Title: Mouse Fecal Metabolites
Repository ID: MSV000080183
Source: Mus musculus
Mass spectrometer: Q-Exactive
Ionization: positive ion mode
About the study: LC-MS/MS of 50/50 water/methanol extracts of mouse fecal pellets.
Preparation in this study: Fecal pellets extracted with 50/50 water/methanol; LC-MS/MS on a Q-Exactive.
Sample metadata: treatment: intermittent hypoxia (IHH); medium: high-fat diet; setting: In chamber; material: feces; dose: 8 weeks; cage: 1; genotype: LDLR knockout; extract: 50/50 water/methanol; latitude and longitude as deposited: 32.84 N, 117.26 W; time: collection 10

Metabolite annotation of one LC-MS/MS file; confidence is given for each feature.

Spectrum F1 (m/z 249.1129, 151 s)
- 59.0496 (32) C3H7O+ (loss of C11H10O3)
- 81.0701 (9) C6H9+ (loss of C8H8O4)
- 86.0973 (9)
- 105.0710 (8) C8H9+ (loss of C6H8O4)
- 107.0503 (7) C7H7O+ (loss of C7H10O3)
- 129.0701 (10) C10H9+ (loss of C4H8O4)
- 131.0857 (17) C10H11+ (loss of C4H6O4)
- 159.0805 (23) C11H11O+ (loss of C3H6O3)
- 161.0959 (11) C11H13O+ (loss of C3H4O3)
- 187.0758 (18) C12H11O2+ (loss of C2H6O2)
- 187.1511 (7)
- 189.0912 (11) C12H13O2+ (loss of C2H4O2)
- 204.0780 (10) C12H12O3+•
- 249.1117 (100) C14H17O4+ (precursor)
Call: Formula only (level 4): ion C14H17O4+; adduct uncertain.

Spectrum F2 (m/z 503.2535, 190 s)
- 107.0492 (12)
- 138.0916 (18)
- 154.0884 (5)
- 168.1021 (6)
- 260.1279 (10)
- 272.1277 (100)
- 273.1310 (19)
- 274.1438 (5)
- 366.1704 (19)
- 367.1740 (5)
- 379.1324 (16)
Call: No confident match or formula.
